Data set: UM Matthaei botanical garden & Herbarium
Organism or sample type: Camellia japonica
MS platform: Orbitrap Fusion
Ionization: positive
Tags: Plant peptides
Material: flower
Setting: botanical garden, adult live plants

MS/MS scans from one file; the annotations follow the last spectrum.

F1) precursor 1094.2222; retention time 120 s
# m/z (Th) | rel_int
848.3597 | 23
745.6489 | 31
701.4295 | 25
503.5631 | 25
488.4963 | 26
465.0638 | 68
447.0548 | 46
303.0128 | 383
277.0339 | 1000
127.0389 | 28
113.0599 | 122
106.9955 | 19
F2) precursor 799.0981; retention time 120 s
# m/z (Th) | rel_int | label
502.8380 | 49 | 
456.1734 | 55 | 
335.0392 | 321 | C15H11O9+
303.0129 | 1000 | 
291.0498 | 587 | C14H11O7+
277.0342 | 445 | C13H9O7+
276.0275 | 175 | C13H8O7+•
273.0405 | 162 | C14H9O6+
259.0258 | 81 | 
129.9777 | 47 | 
68.9480 | 40 | 
68.0709 | 35 | 
F3) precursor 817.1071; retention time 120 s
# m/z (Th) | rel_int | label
357.1893 | 31 | 
335.0404 | 168 | C15H11O9+
321.0254 | 44 | C14H9O9+
303.0129 | 560 | 
291.0494 | 209 | C14H11O7+
277.0340 | 1000 | C13H9O7+
276.0268 | 75 | 
259.0239 | 35 | 
127.0393 | 36 | 
F4) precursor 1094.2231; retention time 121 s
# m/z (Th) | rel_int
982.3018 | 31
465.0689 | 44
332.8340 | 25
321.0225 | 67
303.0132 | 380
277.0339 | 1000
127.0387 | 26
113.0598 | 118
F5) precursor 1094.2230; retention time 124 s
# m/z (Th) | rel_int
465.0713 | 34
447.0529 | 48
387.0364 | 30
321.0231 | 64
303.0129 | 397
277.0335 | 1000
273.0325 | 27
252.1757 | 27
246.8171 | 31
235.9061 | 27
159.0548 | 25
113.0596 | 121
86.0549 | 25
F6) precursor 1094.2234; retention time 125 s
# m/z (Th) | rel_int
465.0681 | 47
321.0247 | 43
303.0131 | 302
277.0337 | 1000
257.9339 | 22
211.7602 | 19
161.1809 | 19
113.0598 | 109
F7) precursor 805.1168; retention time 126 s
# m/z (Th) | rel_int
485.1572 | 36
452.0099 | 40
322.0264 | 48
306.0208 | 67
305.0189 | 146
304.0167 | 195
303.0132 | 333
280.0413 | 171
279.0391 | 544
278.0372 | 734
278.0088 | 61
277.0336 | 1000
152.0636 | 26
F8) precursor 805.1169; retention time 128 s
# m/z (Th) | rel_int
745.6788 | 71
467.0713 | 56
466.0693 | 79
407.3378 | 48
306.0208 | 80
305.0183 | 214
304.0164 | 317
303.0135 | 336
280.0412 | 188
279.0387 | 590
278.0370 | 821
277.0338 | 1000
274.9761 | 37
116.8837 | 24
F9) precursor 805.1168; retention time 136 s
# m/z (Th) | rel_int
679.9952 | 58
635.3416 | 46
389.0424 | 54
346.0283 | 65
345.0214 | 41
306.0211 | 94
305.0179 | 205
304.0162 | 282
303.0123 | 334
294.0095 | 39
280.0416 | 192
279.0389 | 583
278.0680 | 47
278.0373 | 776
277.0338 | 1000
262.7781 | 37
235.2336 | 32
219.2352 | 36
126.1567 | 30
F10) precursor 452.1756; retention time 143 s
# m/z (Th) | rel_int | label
267.0854 | 62 | 
237.0754 | 186 | C12H13O5+
219.0645 | 202 | C12H11O4+
207.0650 | 85 | C11H11O4+
183.0654 | 61 | C9H11O4+
177.0551 | 86 | C10H9O3+
165.0545 | 371 | C9H9O3+
150.0758 | 210 | C5H12NO4+
145.0496 | 139 | C6H9O4+
142.9700 | 52 | 
141.0545 | 455 | C7H9O3+
133.0495 | 995 | C5H9O4+
127.0396 | 70 | C6H7O3+
115.0391 | 1000 | C5H7O3+
97.0289 | 376 | C5H5O2+
87.0445 | 442 | C4H7O2+
85.0289 | 157 | C4H5O2+
73.0290 | 133 | C3H5O2+
69.0341 | 198 | C4H5O+
F11) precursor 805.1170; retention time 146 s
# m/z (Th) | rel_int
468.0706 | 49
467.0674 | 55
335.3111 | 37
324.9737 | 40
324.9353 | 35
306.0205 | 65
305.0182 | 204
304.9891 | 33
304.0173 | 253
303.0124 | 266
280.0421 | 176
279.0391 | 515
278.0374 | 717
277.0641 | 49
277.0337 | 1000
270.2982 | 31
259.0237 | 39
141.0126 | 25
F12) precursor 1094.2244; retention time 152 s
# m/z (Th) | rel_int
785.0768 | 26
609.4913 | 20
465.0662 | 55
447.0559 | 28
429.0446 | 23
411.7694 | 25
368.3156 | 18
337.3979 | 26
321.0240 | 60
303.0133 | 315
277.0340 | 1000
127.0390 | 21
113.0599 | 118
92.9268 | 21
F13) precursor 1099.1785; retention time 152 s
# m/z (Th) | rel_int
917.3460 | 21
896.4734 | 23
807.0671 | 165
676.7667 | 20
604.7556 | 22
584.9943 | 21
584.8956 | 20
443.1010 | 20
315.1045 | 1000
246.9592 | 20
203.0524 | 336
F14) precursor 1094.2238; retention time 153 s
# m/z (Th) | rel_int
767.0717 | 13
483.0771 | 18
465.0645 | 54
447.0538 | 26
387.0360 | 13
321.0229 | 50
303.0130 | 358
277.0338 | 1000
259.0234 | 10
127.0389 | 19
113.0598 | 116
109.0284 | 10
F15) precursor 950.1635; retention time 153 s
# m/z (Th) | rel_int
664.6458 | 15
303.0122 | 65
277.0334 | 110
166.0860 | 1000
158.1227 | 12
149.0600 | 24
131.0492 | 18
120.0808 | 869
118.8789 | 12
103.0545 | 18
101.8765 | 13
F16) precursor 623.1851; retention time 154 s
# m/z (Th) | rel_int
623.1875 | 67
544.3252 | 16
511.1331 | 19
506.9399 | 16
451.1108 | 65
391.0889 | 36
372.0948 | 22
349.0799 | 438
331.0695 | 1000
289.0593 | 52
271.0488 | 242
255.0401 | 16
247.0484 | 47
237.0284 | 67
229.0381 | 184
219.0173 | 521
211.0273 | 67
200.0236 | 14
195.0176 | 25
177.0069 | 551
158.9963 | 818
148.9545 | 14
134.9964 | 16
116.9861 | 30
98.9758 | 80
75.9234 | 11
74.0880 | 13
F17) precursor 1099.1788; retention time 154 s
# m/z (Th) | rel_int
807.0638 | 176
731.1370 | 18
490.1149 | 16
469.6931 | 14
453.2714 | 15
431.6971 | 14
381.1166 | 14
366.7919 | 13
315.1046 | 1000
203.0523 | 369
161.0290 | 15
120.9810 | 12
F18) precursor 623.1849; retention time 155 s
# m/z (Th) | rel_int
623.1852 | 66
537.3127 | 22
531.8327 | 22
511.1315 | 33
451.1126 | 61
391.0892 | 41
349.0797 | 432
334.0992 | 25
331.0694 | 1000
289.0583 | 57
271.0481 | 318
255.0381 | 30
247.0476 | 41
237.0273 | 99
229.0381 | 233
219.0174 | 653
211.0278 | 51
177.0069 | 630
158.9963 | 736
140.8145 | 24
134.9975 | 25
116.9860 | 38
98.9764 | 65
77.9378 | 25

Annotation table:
F1 (1094.2222): No annotation.
F2 (799.0981): Likely formula C35H26O22 ([M+H]+, ion C35H27O22+). Likely class: Tannins. Confidence 0.96.
F3 (817.1071): Ion formula C35H29O23+; adduct and structure open. Likely class: Tannins.
F4 (1094.2231): No annotation.
F5 (1094.2230): Unassigned.
F6 (1094.2234): No annotation.
F7 (805.1168): No annotation.
F8 (805.1169): Unknown.
F9 (805.1168): No confident match or formula.
F10 (452.1756): Ion formula C18H30NO12+; adduct and structure open. Confidence 1.00.
F11 (805.1170): No annotation.
F12 (1094.2244): No confident match or formula.
F13 (1099.1785): No annotation.
F14 (1094.2238): Unassigned.
F15 (950.1635): No confident match or formula.
F16 (623.1851): Unknown.
F17 (1099.1788): No annotation.
F18 (623.1849): Unknown.
